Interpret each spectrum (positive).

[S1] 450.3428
strong (>30%): 89.060 [C4H9O2+] 145.050 [C6H9O4+] 233.102 [C10H17O6+]
medium (5-30%): 81.070 [C6H9+] 83.086 [C6H11+] 85.101 [C6H13+] 95.086 [C7H11+] 97.101 [C7H13+] 99.044 [C5H7O2+] 107.086 [C8H11+] 111.117 [C8H15+] 133.086 [C6H13O3+] 151.097 [C6H15O4+] 183.211 [C13H27+] 315.289 [C19H39O3+ (loss of C4H9NO4)] 447.346
Interpretation: C23H48NO7+; most likely C23H44O7 as [M+NH4]+. No structure assigned. Estimated probability 0.99. tR 11.1 min.
Chance of each structure for C23H44O7 [M+NH4]+: CCCCCCCCCCCCCOCCOCCOCCOC(=O)CCC(=O)O (in silico), p=0.21; none of these, p=0.79

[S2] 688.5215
strong (>30%): 89.060 [C4H9O2+] 133.086 [C6H13O3+]
medium (5-30%): 85.101 [C6H13+] 87.044 [C4H7O2+] 117.091 [C6H13O2+] 177.112 [C8H17O4+] 257.247 [C16H33O2+]
weak (<5%): 97.101 [C7H13+]
Interpretation: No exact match. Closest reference: Polidocanol, CCCCCCCCCCCCOCCOCCOCCOCCOCCOCCOCCOCCOCCO ([M+NH4]+ 600.4681), shifted by +88.0524 (+C4H8O2). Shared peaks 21, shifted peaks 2. So [M+NH4]+ of C34H70O12. The scaffold is a hypothesis. tR 10.8 min.

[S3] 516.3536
strong (>30%): 117.055 [C5H9O3+]
medium (5-30%): 87.044 [C4H7O2+] 89.060 121.065 [C8H9O+] 161.081 [C7H13O4+] 165.091 [C10H13O2+] 233.190 [C16H25O+] 277.216 [C18H29O2+] 516.358 [C27H50NO8+ (precursor)]
weak (<5%): 147.080 [C10H11O+] 209.117 [C12H17O3+] 387.202 [C19H31O8+ (loss of C8H19N)]
Interpretation: C27H50NO8+; most likely C27H46O8 as [M+NH4]+. No structure assigned. Likely class: Benzene and substituted derivatives. Estimated probability 0.98. tR 10.7 min.
Chance of each structure for C27H46O8 [M+NH4]+: COC(=O)COCCOCCOCCOCCOCCOc1ccc(C(C)(C)CC(C)(C)C)cc1 (in silico), p=0.23; none of these, p=0.77

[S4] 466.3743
strong (>30%): 89.060 103.039 [C4H7O3+] 103.075 [C5H11O2+] 117.055 [C5H9O3+]
medium (5-30%): 83.086 [C6H11+] 85.101 [C6H13+] 87.044 [C4H7O2+] 97.101 [C7H13+] 99.044 [C5H7O2+] 121.086 [C5H13O3+] 131.070 [C6H11O3+] 133.086 147.065 [C6H11O4+] 147.102 [C7H15O3+] 207.123 [C9H19O5+] 235.118 [C10H19O6+] 253.129 [C10H21O7+] 285.279 [C18H37O2+ (loss of C6H15NO5)] 447.347 449.346 [C24H49O7+ (loss of NH3)]
weak (<5%): 111.117 [C8H15+] 267.144 [C11H23O7+ (loss of C13H29N)]
Interpretation: Best ion formula, uncertain: C24H52NO7+. Estimated probability 0.52. tR 11.2 min.
Chance of each structure for C24H48O7 [M+NH4]+: CCCCCCCCCCCCCCOCCOCCOCCOCCOCC(=O)O, p=0.31; none of these, p=0.69

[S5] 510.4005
strong (>30%): 89.060 [C4H9O2+] 103.039 [C4H7O3+] 103.075 [C5H11O2+] 117.055 [C5H9O3+]
medium (5-30%): 85.101 [C6H13+] 87.044 [C4H7O2+] 97.101 [C7H13+] 131.070 [C6H11O3+] 133.086 [C6H13O3+] 147.065 [C6H11O4+] 147.102 [C7H15O3+] 175.097 [C8H15O4+] 177.113 [C8H17O4+] 191.092 [C8H15O5+] 285.279 [C18H37O2+] 297.155 [C12H25O8+] 311.170 [C13H27O8+ (loss of C13H29N)] 447.347 493.372 [C26H53O8+ (loss of NH3)]
weak (<5%): 83.086 [C6H11+] 165.112 [C7H17O4+] 251.149 [C11H23O6+]
Interpretation: C26H56NO8+; most likely C26H52O8 as [M+NH4]+. No structure assigned. Estimated probability 0.92. tR 11.2 min.
Chance of each structure for C26H52O8 [M+NH4]+: CCCCCCCCCCCCCCOCCOCCOCCOCCOCCOCC(=O)O, p=0.13; none of these, p=0.87

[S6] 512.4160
strong (>30%): 89.060 [C4H9O2+] 133.086 [C6H13O3+] 327.202 [C14H31O8+ (loss of C12H27N)]
medium (5-30%): 128.144 170.118 [C9H16NO2+] 177.112 [C8H17O4+] 186.149 [C10H20NO2+] 279.232 [C18H31O2+]
weak (<5%): 202.144 [C10H20NO3+] 239.149 [C10H23O6+]
Interpretation: Ion formula C26H58NO8+; adduct and structure open. Likely class: Organooxygen compounds. Estimated probability 0.99. tR 10.8 min.

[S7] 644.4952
strong (>30%): 89.060 [C4H9O2+] 133.086 [C6H13O3+]
medium (5-30%): 85.101 [C6H13+] 87.044 [C4H7O2+] 117.091 [C6H13O2+] 177.112 [C8H17O4+] 257.248 [C16H33O2+]
weak (<5%): 97.101 [C7H13+]
Interpretation: Level 3: related to the [M+NH4]+ ion of Polidocanol, CCCCCCCCCCCCOCCOCCOCCOCCOCCOCCOCCOCCOCCO, with +C2H4O (+44.0262 Da). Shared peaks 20, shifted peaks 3. Ion C32H70NO11+, neutral C32H66O11. The link is tentative. tR 10.8 min.

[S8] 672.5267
strong (>30%): 115.112 [C7H15O+] 117.091 [C6H13O2+] 173.154 [C10H21O2+]
medium (5-30%): 85.101 [C6H13+] 89.060 [C4H9O2+] 97.101 [C7H13+] 101.096 [C6H13O+] 115.076 [C6H11O2+] 133.086 [C6H13O3+] 175.133 [C9H19O3+] 177.113 [C8H17O4+] 231.195 [C13H27O3+] 447.348
weak (<5%): 87.044 [C4H7O2+]
Interpretation: C34H74NO11+; most likely C34H70O11 as [M+NH4]+. No structure assigned. Likely class: Organooxygen compounds. Estimated probability 0.94. tR 10.9 min.
Chance of each structure for C34H70O11 [M+NH4]+: CCCCOC(C)COC(C)COC(C)COC(C)COC(C)COC(C)COC(C)COC(C)COC(C)COC(C)CO, p=0.15; CCCCOCC(C)OCC(C)OCC(C)OCC(C)OCC(C)OCC(C)OCC(C)OCC(C)OCC(C)OCC(C)O (in silico), p=0.12; none of these, p=0.73

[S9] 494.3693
strong (>30%): 89.060 [C4H9O2+] 145.050 [C6H9O4+]
medium (5-30%): 85.101 [C6H13+] 99.044 [C5H7O2+] 133.086 [C6H13O3+] 177.112 [C8H17O4+] 195.123 [C8H19O5+] 271.154 [C14H23O5+] 271.263 [C17H35O2+] 277.128 377.327 [C21H45O5+ (loss of C4H7NO3)]
weak (<5%): 189.076 [C8H13O5+]
Interpretation: C25H52NO8+; most likely C25H48O8 as [M+NH4]+. No structure assigned. Estimated probability 1.00. tR 11.1 min.
Chance of each structure for C25H48O8 [M+NH4]+: CCCCCCCCCCCCCOCCOCCOCCOCCOC(=O)CCC(=O)O (in silico), p=0.22; none of these, p=0.78

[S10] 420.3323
strong (>30%): 89.060 101.060 [C5H9O2+] 111.044 [C6H7O2+] 129.055 [C6H9O3+] 145.122 [C8H17O2+] 147.065 [C6H11O4+] 155.070 [C8H11O3+] 163.133 [C8H19O3+] 173.081 [C8H13O4+] 285.206
medium (5-30%): 83.049 [C5H7O+] 107.070 [C4H11O3+] 115.076 [C6H11O2+] 189.164 [C14H21+] 217.107 [C10H17O5+] 255.159 273.170
weak (<5%): 101.096 [C6H13O+] 147.102 [C7H15O3+] 207.174 [C14H23O+] 225.185 [C14H25O2+ (loss of C8H21NO4)] 241.180
Interpretation: C22H46NO6+; most likely C22H42O6 as [M+NH4]+. No structure assigned. Estimated probability 1.00. tR 11.1 min.
Chance of each structure for C22H42O6 [M+NH4]+: CCCCCCCCOC(=O)CCCCC(=O)OCCOCCOCCCC (in silico), p=0.13; CCCCOCCOCCOC(=O)CCCCC(=O)OCC(CC)CCCC, p=0.04; none of these, p=0.83

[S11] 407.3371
strong (>30%): 89.060 133.086
medium (5-30%): 85.101 [C6H13+] 177.112 239.149 [C10H23O6+ (loss of C12H24)]
Interpretation: [M+H]+ of Laureth-5 (C22H46O6); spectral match. C(COCCOCCOCCCCCCCCCCCC)OCCOCCO Branching and double-bond position are not determined by this spectrum. tR 10.9 min.

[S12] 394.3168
strong (>30%): 85.101 [C6H13+] 89.060 [C4H9O2+] 133.086 [C6H13O3+] 195.123 [C8H19O5+ (loss of C12H25NO)] 377.327
medium (5-30%): 107.070 [C4H11O3+] 111.117 [C8H15+] 151.097 [C6H15O4+] 177.112 [C8H17O4+]
weak (<5%): 99.117 [C7H15+]
Interpretation: C20H44NO6+; most likely C20H40O6 as [M+NH4]+. No structure assigned. Estimated probability 0.96. tR 10.9 min.

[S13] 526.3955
strong (>30%): 85.101 [C6H13+] 89.060 [C4H9O2+] 103.039 [C4H7O3+] 133.086 [C6H13O3+]
medium (5-30%): 87.044 [C4H7O2+] 97.101 [C7H13+] 103.075 [C5H11O2+] 117.091 [C6H13O2+] 131.070 [C6H11O3+] 147.065 [C6H11O4+] 147.102 [C7H15O3+] 177.112 [C8H17O4+] 257.248 [C16H33O2+] 327.201 [C14H31O8+ (loss of C12H25NO)] 509.413
weak (<5%): 99.117 [C7H15+] 111.117 [C8H15+] 191.092 [C8H15O5+] 207.123 [C9H19O5+] 235.118 [C10H19O6+] 301.274 [C18H37O3+] 341.181 [C14H29O9+ (loss of C12H27N)]
Interpretation: C26H56NO9+; most likely C26H52O9 as [M+NH4]+. No structure assigned. Estimated probability 0.97. tR 10.8 min.
Chance of each structure for C26H52O9 [M+NH4]+: CCCCCCCCCCCCOCCOCCOCCOCCOCCOCCOCC(=O)O, p=0.18; none of these, p=0.82

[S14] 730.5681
strong (>30%): 115.112 [C7H15O+] 117.091 [C6H13O2+] 173.154 [C10H21O2+]
medium (5-30%): 101.096 [C6H13O+] 175.133 [C9H19O3+] 231.196 [C13H27O3+] 233.176 447.349
weak (<5%): 89.060 [C4H9O2+] 115.075 [C6H11O2+]
Interpretation: C37H80NO12+; most likely C37H76O12 as [M+NH4]+. No structure assigned. Likely class: Organooxygen compounds. Estimated probability 0.91. tR 11.1 min.
Chance of each structure for C37H76O12 [M+NH4]+: CCCCOCC(C)OCC(C)OCC(C)OCC(C)OCC(C)OCC(C)OCC(C)OCC(C)OCC(C)OCC(C)OCC(C)O, p=0.38; CCCCOC(C)COC(C)COC(C)COC(C)COC(C)COC(C)COC(C)COC(C)COC(C)COC(C)COC(C)CO, p=0.13; CCCCOCCCOCCCOCCCOCCCOCCCOCCCOCCCOCCCOCCCOCCCOCCCO, p=0.03; none of these, p=0.46

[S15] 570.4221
strong (>30%): 85.101 [C6H13+] 89.060 [C4H9O2+] 133.086 [C6H13O3+]
medium (5-30%): 87.044 [C4H7O2+] 103.039 [C4H7O3+] 117.091 [C6H13O2+] 177.112 [C8H17O4+] 371.228 [C16H35O9+ (loss of C12H25NO)] 553.433
weak (<5%): 97.101 [C7H13+] 111.117 [C8H15+] 227.201 [C14H27O2+]
Interpretation: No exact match. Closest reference: Polidocanol, CCCCCCCCCCCCOCCOCCOCCOCCOCCOCCOCCOCCOCCO ([M+NH4]+ 600.4681), shifted by -30.0470 (-C2H6). (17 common, 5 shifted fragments) Ion C28H60NO10+, neutral C28H56O10. Treat the relationship as a lead only. tR 10.8 min.

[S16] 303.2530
strong (>30%): 103.039 [C4H7O3+] 117.055 [C5H9O3+ (loss of C12H26O)]
medium (5-30%): 85.102 [C6H13+] 135.066 [C5H11O4+ (loss of C12H24)] 213.127 256.183 271.206
Interpretation: C17H35O4+; most likely C17H34O4 as [M+H]+. No structure assigned. Estimated probability 0.97. tR 11.2 min.

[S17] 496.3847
strong (>30%): 89.060 [C4H9O2+] 103.039 [C4H7O3+]
medium (5-30%): 85.101 [C6H13+] 87.044 [C4H7O2+] 103.075 [C5H11O2+] 131.070 [C6H11O3+] 133.086 [C6H13O3+] 147.065 [C6H11O4+] 147.102 [C7H15O3+] 175.097 [C8H15O4+] 177.112 [C8H17O4+] 271.263 [C17H35O2+] 297.154 [C12H25O8+ (loss of C13H29N)]
weak (<5%): 163.097 [C7H15O4+] 165.112 [C7H17O4+] 191.092 [C8H15O5+] 235.118 [C10H19O6+] 251.149 [C11H23O6+] 269.159 [C11H25O7+] 447.347
Interpretation: C25H54NO8+; most likely C25H50O8 as [M+NH4]+. No structure assigned. Likely class: Carboxylic acids and derivatives. Estimated probability 0.99. tR 11.0 min.
Chance of each structure for C25H50O8 [M+NH4]+: CCCCCCCCCCCCCOCCOCCOCCOCCOCCOCC(=O)O, p=0.28; none of these, p=0.72

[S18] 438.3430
strong (>30%): 85.101 [C6H13+] 89.060 [C4H9O2+] 103.039 [C4H7O3+] 103.075 [C5H11O2+] 133.086 [C6H13O3+]
medium (5-30%): 87.044 [C4H7O2+] 97.101 [C7H13+] 99.117 [C7H15+] 111.117 [C8H15+] 121.086 [C5H13O3+] 131.070 [C6H11O3+] 147.065 [C6H11O4+] 147.102 [C7H15O3+] 151.097 [C6H15O4+] 177.112 [C8H17O4+] 207.123 [C9H19O5+] 235.118 [C10H19O6+] 239.149 [C10H23O6+ (loss of C12H25NO)] 253.128 [C10H21O7+ (loss of C12H27N)] 257.248 [C16H33O2+ (loss of C6H15NO5)] 421.359
weak (<5%): 163.097 [C7H15O4+]
Interpretation: C22H48NO7+; most likely C22H44O7 as [M+NH4]+. No structure assigned. Estimated probability 0.93. tR 10.8 min.
Chance of each structure for C22H44O7 [M+NH4]+: 3,6,9,12,15-Pentaoxaheptacosanoicacid, CCCCCCCCCCCCOCCOCCOCCOCCOCC(=O)O, p=0.30; CCCCCCCCCCCCOC(=O)COCCOCCOCCOCCO (in silico), p=0.03; none of these, p=0.67

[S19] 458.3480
strong (>30%): 89.060 121.065 [C8H9O+] 133.086 165.091 [C10H13O2+] 255.196 [C15H27O3+] 315.181 [C16H27O6+ (loss of C9H21N)]
medium (5-30%): 81.070 [C6H9+] 85.101 [C6H13+] 93.070 [C7H9+] 95.086 [C7H11+] 107.086 [C8H11+] 133.101 [C10H13+] 135.081 [C9H11O+] 147.081 [C10H11O+] 151.112 [C10H15O+] 163.148 [C12H19+] 177.112 181.159 [C12H21O+] 209.117 [C12H17O3+] 247.206 [C17H27O+] 291.232 441.323 [C25H45O6+ (loss of NH3)]
Interpretation: Ion formula C25H48NO6+; adduct and structure open. Estimated probability 1.00. tR 10.8 min.

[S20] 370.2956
strong (>30%): 89.060 121.065 [C8H9O+] 165.091 [C10H13O2+] 227.128 [C12H19O4+ (loss of C9H21N)]
medium (5-30%): 85.101 [C6H13+] 93.070 [C7H9+] 133.086 139.075 [C8H11O2+] 147.081 [C10H11O+]
weak (<5%): 209.117
Interpretation: C21H40NO4+; most likely C21H36O4 as [M+NH4]+. No structure assigned. Likely class: Phenol ethers. Estimated probability 0.99. tR 10.7 min.
Chance of each structure for C21H36O4 [M+NH4]+: CCCCCCC(C)(C)c1ccc(OCCOCCOCCO)cc1, p=0.29; none of these, p=0.71

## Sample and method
Source given for the study: environmental samples
Mass spectrometer: Q Exactive
Study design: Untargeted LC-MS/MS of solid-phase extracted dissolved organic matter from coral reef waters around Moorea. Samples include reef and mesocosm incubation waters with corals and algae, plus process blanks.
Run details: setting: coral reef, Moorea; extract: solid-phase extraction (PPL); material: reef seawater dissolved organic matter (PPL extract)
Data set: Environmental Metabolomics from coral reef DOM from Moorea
Tags: DOM, Coral Reef, Moorea, Diossolved Organic Matter, Environmental Metabolomics
Repository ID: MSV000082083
